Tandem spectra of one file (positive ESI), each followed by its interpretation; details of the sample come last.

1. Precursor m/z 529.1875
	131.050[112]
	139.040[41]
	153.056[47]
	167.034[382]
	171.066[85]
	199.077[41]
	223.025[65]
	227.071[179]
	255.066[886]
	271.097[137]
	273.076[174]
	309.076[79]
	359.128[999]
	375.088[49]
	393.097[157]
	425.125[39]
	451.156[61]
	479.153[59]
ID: Ion C31H29O8+, likely [M+H]+ of C31H28O8; structure open. tR 5.5 min.
Fragment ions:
- 131.050: C9H7O+
- 139.040: C7H7O3+
- 153.056: C8H9O3+
- 167.034: C8H7O4+
- 171.066: C8H11O4+
- 199.077: C13H11O2+
- 223.025: C10H7O6+
- 227.071: C14H11O3+
- 255.066: C15H11O4+
- 271.097: C16H15O4+
- 273.076: C15H13O5+
- 309.076: C18H13O5+
- 359.128: C23H19O4+
- 375.088: C22H15O6+
- 393.097: C22H17O7+
- 451.156: C29H23O5+
- 479.153: C30H23O6+

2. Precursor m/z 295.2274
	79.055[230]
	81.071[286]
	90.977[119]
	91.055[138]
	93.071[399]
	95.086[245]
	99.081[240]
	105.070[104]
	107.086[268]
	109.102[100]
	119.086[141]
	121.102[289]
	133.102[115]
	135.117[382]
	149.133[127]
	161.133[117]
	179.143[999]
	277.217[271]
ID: Ion C18H31O3+, likely [M+H]+ of C18H30O3; structure open. tR 6.3 min.
Fragment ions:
- 79.055: C6H7+
- 81.071: C6H9+
- 91.055: C7H7+
- 93.071: C7H9+
- 95.086: C7H11+
- 99.081: C6H11O+
- 105.070: C8H9+
- 107.086: C8H11+
- 109.102: C8H13+
- 119.086: C9H11+
- 121.102: C9H13+
- 133.102: C10H13+
- 135.117: C10H15+
- 149.133: C11H17+
- 161.133: C12H17+
- 179.143: C12H19O+
- 277.217: C18H29O2+

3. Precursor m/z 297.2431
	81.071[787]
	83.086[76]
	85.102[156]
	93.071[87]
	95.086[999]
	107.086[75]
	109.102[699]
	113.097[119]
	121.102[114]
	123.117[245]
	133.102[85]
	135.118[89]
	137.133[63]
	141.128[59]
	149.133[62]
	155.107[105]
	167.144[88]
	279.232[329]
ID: Ion formula C18H33O3+; adduct and structure open. tR 6.7 min.
Fragment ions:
- 81.071: C6H9+
- 83.086: C6H11+
- 85.102: C6H13+
- 93.071: C7H9+
- 95.086: C7H11+
- 107.086: C8H11+
- 109.102: C8H13+
- 113.097: C7H13O+
- 121.102: C9H13+
- 123.117: C9H15+
- 133.102: C10H13+
- 135.118: C10H15+
- 137.133: C10H17+
- 141.128: C9H17O+
- 149.133: C11H17+
- 155.107: C9H15O2+
- 167.144: C11H19O+
- 279.232: C18H31O2+

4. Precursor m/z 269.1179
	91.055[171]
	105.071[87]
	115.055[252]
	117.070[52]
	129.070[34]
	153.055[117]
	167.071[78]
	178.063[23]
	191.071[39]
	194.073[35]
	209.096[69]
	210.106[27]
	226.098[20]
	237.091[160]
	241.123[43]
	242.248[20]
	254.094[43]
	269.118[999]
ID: Ion formula C17H17O3+; adduct and structure open. tR 7.0 min.
Fragment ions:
- 91.055: C7H7+
- 105.071: C8H9+
- 115.055: C9H7+
- 117.070: C9H9+
- 129.070: C10H9+
- 153.055: C8H9O3+
- 167.071: C9H11O3+
- 191.071: C11H11O3+
- 194.073: C14H10O+•
- 210.106: C15H14O+•
- 237.091: C16H13O2+
- 241.123: C16H17O2+
- 254.094: C16H14O3+•
- 269.118: C17H17O3+ precursor

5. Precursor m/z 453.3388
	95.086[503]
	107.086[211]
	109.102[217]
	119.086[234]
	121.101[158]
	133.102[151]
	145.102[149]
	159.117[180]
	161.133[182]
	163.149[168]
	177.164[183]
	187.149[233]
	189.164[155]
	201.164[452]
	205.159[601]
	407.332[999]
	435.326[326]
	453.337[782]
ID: Ion formula C30H45O3+; adduct and structure open. Likely class: Prenol lipids. tR 7.1 min.
Fragment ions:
- 95.086: C7H11+
- 107.086: C8H11+
- 109.102: C8H13+
- 119.086: C9H11+
- 121.101: C9H13+
- 133.102: C10H13+
- 145.102: C11H13+
- 159.117: C12H15+
- 161.133: C12H17+
- 163.149: C12H19+
- 177.164: C13H21+
- 187.149: C14H19+
- 189.164: C14H21+
- 201.164: C15H21+
- 205.159: C14H21O+
- 407.332: C29H43O+
- 435.326: C30H43O2+
- 453.337: C30H45O3+ precursor

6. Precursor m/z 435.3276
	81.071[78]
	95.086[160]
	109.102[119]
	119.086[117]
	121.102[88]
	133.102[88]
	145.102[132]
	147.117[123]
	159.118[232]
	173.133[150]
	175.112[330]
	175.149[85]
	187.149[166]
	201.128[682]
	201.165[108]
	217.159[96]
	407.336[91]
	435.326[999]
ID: Ion formula C30H43O2+; adduct and structure open. tR 7.1 min.
Fragment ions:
- 81.071: C6H9+
- 95.086: C7H11+
- 109.102: C8H13+
- 119.086: C9H11+
- 121.102: C9H13+
- 133.102: C10H13+
- 145.102: C11H13+
- 147.117: C11H15+
- 159.118: C12H15+
- 173.133: C13H17+
- 175.112: C12H15O+
- 175.149: C13H19+
- 187.149: C14H19+
- 201.128: C14H17O+
- 201.165: C15H21+
- 217.159: C15H21O+
- 435.326: C30H43O2+ precursor

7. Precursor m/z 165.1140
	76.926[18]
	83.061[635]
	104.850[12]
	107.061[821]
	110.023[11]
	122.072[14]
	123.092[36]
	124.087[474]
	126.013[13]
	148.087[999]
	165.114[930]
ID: Ion formula C8H13N4+; adduct and structure open. tR 8.9 min.
Fragment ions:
- 83.061: C4H7N2+
- 107.061: C6H7N2+
- 124.087: C6H10N3+
- 148.087: C8H10N3+
- 165.114: C8H13N4+ precursor

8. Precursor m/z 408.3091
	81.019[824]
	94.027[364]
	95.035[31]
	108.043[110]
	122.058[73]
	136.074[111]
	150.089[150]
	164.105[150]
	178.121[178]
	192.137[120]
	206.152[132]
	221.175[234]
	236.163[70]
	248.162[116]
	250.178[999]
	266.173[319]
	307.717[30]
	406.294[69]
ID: Not annotated. tR 8.9 min.

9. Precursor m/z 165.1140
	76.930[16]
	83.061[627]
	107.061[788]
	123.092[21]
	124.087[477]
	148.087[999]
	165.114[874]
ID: Ion formula C8H13N4+; adduct and structure open. tR 9.0 min.
Fragment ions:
- 83.061: C4H7N2+
- 107.061: C6H7N2+
- 124.087: C6H10N3+
- 148.087: C8H10N3+
- 165.114: C8H13N4+ precursor

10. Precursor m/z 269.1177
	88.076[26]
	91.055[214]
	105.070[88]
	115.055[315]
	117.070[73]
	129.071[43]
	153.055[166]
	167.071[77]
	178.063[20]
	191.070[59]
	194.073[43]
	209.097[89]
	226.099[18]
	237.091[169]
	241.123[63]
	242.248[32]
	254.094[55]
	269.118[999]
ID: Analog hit: Obtusaquinone | COC1=CC(=O)C(O)=CC1=CC=Cc1ccccc1 | [M+H]+ | delta +14.0157 | +CH2. Ion C17H17O3+, neutral C17H16O3. The formula is firmer than the structure. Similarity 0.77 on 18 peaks. tR 9.1 min.
Fragment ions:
- 91.055: C7H7+
- 105.070: C8H9+
- 115.055: C9H7+
- 117.070: C9H9+
- 129.071: C10H9+
- 153.055: C8H9O3+
- 167.071: C9H11O3+
- 194.073: C14H10O+•
- 209.097: C15H13O+
- 237.091: C16H13O2+
- 254.094: C16H14O3+•
- 269.118: C17H17O3+ precursor

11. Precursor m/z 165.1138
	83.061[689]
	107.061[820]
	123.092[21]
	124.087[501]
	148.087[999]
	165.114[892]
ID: Ion formula C8H13N4+; adduct and structure open. tR 9.1 min.
Fragment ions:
- 83.061: C4H7N2+
- 107.061: C6H7N2+
- 124.087: C6H10N3+
- 148.087: C8H10N3+
- 165.114: C8H13N4+ precursor

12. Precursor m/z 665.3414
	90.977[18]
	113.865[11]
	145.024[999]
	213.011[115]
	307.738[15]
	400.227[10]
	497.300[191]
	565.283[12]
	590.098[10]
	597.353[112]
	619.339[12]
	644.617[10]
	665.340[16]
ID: No annotation. tR 9.1 min.

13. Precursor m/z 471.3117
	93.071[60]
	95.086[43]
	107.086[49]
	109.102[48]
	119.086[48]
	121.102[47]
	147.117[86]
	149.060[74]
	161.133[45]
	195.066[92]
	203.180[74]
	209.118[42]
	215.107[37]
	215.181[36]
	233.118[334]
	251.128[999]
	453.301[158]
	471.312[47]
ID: Ion formula C29H43O5+; adduct and structure open. tR 9.1 min.
Fragment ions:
- 93.071: C7H9+
- 95.086: C7H11+
- 107.086: C8H11+
- 109.102: C8H13+
- 119.086: C9H11+
- 121.102: C9H13+
- 147.117: C11H15+
- 149.060: C9H9O2+
- 161.133: C12H17+
- 195.066: C10H11O4+
- 203.180: C15H23+
- 209.118: C12H17O3+
- 233.118: C14H17O3+
- 251.128: C14H19O4+
- 453.301: C29H41O4+
- 471.312: C29H43O5+ precursor

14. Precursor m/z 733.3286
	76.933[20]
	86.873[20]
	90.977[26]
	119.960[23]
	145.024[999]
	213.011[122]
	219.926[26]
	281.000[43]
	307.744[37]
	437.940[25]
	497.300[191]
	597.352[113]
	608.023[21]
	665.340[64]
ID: No confident match or formula. tR 9.1 min.

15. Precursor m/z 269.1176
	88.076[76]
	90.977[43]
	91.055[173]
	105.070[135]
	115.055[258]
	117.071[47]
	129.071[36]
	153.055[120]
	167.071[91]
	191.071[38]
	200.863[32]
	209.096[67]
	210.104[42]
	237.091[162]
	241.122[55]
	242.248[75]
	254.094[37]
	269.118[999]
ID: Ion formula C17H17O3+; adduct and structure open. tR 9.1 min.
Fragment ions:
- 91.055: C7H7+
- 105.070: C8H9+
- 115.055: C9H7+
- 117.071: C9H9+
- 129.071: C10H9+
- 153.055: C8H9O3+
- 167.071: C9H11O3+
- 191.071: C11H11O3+
- 209.096: C15H13O+
- 254.094: C16H14O3+•
- 269.118: C17H17O3+ precursor

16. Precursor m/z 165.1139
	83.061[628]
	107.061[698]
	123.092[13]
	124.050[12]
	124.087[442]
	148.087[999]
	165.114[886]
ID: Ion formula C8H13N4+; adduct and structure open. tR 9.2 min.
Fragment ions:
- 83.061: C4H7N2+
- 107.061: C6H7N2+
- 124.087: C6H10N3+
- 148.087: C8H10N3+
- 165.114: C8H13N4+ precursor

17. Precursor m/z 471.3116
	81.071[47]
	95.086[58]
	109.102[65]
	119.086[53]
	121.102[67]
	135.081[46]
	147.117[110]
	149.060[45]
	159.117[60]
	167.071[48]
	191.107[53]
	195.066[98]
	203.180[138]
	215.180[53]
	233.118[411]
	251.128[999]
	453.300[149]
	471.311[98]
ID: Ion formula C29H43O5+; adduct and structure open. tR 9.2 min.
Fragment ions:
- 81.071: C6H9+
- 95.086: C7H11+
- 109.102: C8H13+
- 119.086: C9H11+
- 121.102: C9H13+
- 135.081: C9H11O+
- 147.117: C11H15+
- 149.060: C9H9O2+
- 159.117: C12H15+
- 167.071: C9H11O3+
- 191.107: C12H15O2+
- 195.066: C10H11O4+
- 203.180: C15H23+
- 215.180: C16H23+
- 233.118: C14H17O3+
- 251.128: C14H19O4+
- 453.300: C29H41O4+
- 471.311: C29H43O5+ precursor

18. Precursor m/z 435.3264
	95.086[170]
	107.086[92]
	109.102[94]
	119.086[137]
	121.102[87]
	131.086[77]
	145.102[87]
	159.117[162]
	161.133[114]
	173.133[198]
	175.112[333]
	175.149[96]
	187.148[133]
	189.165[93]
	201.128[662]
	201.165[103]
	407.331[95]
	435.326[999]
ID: Ion formula C30H43O2+; adduct and structure open. tR 9.3 min.
Fragment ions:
- 95.086: C7H11+
- 107.086: C8H11+
- 109.102: C8H13+
- 119.086: C9H11+
- 121.102: C9H13+
- 131.086: C10H11+
- 145.102: C11H13+
- 159.117: C12H15+
- 161.133: C12H17+
- 173.133: C13H17+
- 175.112: C12H15O+
- 175.149: C13H19+
- 187.148: C14H19+
- 189.165: C14H21+
- 201.128: C14H17O+
- 201.165: C15H21+
- 435.326: C30H43O2+ precursor

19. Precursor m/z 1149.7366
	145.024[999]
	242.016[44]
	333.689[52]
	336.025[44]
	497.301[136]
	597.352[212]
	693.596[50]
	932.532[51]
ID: Unassigned. tR 9.3 min.

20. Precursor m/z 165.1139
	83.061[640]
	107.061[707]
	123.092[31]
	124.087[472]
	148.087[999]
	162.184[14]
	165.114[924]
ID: Ion formula C8H13N4+; adduct and structure open. tR 9.3 min.
Fragment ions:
- 83.061: C4H7N2+
- 107.061: C6H7N2+
- 124.087: C6H10N3+
- 148.087: C8H10N3+
- 165.114: C8H13N4+ precursor

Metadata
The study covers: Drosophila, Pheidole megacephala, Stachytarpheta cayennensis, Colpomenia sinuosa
Instrument: Q Exactive
Extract: methanol-water (7:3)
Method: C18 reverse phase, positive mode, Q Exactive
Latitude and longitude as deposited: 21.62 N, 158.01 W
Data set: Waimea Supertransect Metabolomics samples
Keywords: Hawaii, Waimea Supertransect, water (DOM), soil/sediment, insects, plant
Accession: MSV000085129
